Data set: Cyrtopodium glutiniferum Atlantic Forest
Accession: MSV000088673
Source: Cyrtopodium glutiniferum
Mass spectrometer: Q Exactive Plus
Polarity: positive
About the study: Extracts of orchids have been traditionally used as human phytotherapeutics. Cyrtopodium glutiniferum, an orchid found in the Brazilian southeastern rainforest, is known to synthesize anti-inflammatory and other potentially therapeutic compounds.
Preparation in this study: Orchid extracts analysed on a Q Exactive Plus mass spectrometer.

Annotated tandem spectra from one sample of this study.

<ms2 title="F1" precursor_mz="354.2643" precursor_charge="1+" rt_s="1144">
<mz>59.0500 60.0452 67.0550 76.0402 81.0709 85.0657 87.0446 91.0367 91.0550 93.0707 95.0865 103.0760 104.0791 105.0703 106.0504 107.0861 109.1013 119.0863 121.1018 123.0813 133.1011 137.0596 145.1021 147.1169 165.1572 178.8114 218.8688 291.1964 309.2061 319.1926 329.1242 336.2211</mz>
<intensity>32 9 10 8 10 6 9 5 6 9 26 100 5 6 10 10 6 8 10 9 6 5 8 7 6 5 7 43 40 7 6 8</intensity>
<ann>"C3H7O+" "" "C5H7+" "" "C6H9+" "C5H9O+" "C4H7O2+" "" "C7H7+" "C7H9+" "C7H11+" "C5H11O2+" "" "C8H9+" "" "C8H11+" "C8H13+" "C9H11+" "C9H13+" "C8H11O+" "C10H13+" "C8H9O2+" "C11H13+" "C11H15+" "" "" "" "C18H27O3+ (C2H9NO lost)" "" "" "" ""</ann>
</ms2>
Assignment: The ion is C20H36NO4+. Estimated probability 1.00.

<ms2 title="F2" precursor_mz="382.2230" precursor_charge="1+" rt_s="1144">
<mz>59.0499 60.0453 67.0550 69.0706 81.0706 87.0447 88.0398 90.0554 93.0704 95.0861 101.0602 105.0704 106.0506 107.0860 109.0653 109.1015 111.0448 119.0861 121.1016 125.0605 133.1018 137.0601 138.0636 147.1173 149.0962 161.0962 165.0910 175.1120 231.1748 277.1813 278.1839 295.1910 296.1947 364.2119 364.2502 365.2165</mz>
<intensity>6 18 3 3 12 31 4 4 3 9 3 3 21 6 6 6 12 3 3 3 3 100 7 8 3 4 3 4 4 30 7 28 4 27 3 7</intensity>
<ann>"C3H7O+" "C2H6NO+" "" "" "C6H9+" "C4H7O2+" "" "" "" "C7H11+" "" "" "C3H8NO3+" "C8H11+" "C7H9O+" "C8H13+" "C6H7O2+" "" "" "" "" "C8H9O2+" "" "C11H15+" "" "" "" "" "" "C17H25O3+" "" "C17H27O4+ (C3H5NO2 lost)" "" "" "" ""</ann>
</ms2>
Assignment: The ion is C20H32NO6+. Estimated probability 0.99.

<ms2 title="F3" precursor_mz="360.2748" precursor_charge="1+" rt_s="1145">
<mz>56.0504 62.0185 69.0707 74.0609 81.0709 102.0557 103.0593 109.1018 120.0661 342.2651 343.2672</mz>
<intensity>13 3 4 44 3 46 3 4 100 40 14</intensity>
<ann>"C3H6N+" "" "" "C3H8NO+" "" "C4H8NO2+" "" "" "C4H10NO3+" "C19H36NO4+ (H2O lost)" ""</ann>
</ms2>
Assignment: C19H38NO5+; most likely C19H37NO5 as [M+H]+. No structure assigned. Likely class: Carboxylic acids and derivatives. Estimated probability 0.99.

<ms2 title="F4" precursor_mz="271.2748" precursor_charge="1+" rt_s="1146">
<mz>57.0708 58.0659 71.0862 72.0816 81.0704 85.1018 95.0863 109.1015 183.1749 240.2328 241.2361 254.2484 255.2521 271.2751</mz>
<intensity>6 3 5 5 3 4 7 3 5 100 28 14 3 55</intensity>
<ann>"C4H9+" "" "C5H11+" "C4H10N+" "" "" "C7H11+" "" "C12H23O+ (C4H12N2 lost)" "C15H30NO+ (CH5N lost)" "" "C16H32NO+ (NH3 lost)" "" "precursor"</ann>
</ms2>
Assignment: C16H35N2O+; most likely C16H34N2O as [M+H]+. No structure assigned. Estimated probability 0.95.
Ranked candidates for C16H34N2O [M+H]+: N-[3-(methylamino)propyl]dodecanamide, CCCCCCCCCCCC(=O)NCCCNC (40%); other (60%)

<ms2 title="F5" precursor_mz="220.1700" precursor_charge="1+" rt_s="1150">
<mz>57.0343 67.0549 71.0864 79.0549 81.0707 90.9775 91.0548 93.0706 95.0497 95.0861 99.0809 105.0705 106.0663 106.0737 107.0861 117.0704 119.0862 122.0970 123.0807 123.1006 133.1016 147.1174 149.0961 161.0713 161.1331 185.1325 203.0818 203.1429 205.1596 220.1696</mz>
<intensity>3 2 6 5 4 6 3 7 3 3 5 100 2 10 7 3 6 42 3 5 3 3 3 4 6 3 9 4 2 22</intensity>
<ann>"" "" "C5H11+" "C6H7+" "C6H9+" "" "" "C7H9+" "" "" "C6H11O+" "C8H9+" "" "" "C8H11+" "" "C9H11+" "C8H12N+ (C6H10O lost)" "" "" "" "" "" "" "C12H17+ (C2H5NO lost)" "" "" "" "" "precursor"</ann>
</ms2>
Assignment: C14H22NO+; most likely C14H21NO as [M+H]+. No structure assigned. Likely class: Fatty Acyls. Estimated probability 0.99.
Ranked candidates for C14H21NO [M+H]+: Phenylethylamide 219.2, CCCCCC(=O)NCCc1ccccc1 (13%); other (87%)

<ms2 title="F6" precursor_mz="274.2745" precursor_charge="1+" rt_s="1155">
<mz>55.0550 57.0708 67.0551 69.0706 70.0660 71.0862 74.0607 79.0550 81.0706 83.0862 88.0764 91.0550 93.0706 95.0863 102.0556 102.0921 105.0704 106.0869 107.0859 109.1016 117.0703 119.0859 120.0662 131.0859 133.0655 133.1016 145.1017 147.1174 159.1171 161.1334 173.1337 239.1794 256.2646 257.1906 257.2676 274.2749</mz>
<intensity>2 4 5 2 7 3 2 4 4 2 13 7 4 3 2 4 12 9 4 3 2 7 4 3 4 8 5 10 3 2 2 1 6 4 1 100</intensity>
<ann>"C4H7+" "C4H9+" "C5H7+" "C5H9+" "" "C5H11+" "" "C6H7+" "C6H9+" "C6H11+" "" "" "C7H9+" "C7H11+" "" "" "" "" "C8H11+" "C8H13+" "" "" "" "" "" "" "" "" "" "" "" "" "C16H34NO+ (H2O lost)" "" "" "precursor"</ann>
</ms2>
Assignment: The ion is C16H36NO2+. Likely class: Fatty Acyls. Estimated probability 0.98.

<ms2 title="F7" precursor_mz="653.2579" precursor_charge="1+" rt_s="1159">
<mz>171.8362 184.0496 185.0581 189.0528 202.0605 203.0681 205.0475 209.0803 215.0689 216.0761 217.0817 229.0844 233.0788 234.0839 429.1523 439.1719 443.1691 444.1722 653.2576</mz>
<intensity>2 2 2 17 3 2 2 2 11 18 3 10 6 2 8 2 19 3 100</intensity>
<ann>"" "" "C10H10NaO2+" "C9H10NaO3+" "C10H11NaO3+•" "C10H12NaO3+" "C9H10NaO4+" "C9H14NaO4+" "C11H12NaO3+" "C11H13NaO3+•" "" "C12H14NaO3+" "C11H14NaO4+" "" "" "" "C22H28NaO8+" "" "precursor"</ann>
</ms2>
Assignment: C33H42NaO12+; most likely C33H42O12 as [M+Na]+. No structure assigned. Estimated probability 0.94.

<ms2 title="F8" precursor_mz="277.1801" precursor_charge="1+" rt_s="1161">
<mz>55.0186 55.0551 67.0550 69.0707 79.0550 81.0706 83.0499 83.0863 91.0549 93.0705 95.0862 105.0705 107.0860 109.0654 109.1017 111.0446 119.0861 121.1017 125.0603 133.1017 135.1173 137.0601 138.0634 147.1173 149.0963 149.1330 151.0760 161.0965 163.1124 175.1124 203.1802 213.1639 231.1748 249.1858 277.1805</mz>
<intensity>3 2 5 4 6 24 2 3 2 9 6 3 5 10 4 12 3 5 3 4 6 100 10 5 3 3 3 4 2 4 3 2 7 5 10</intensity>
<ann>"" "" "C5H7+" "C5H9+" "C6H7+" "C6H9+" "" "" "" "C7H9+" "C7H11+" "" "C8H11+" "C7H9O+" "" "C6H7O2+" "" "C9H13+" "" "C10H13+" "C10H15+" "C8H9O2+" "" "C11H15+" "" "" "" "" "" "" "" "" "C16H23O+ (CH2O2 lost)" "C16H25O2+ (CO lost)" "precursor"</ann>
</ms2>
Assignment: The ion is C17H25O3+. Estimated probability 1.00.
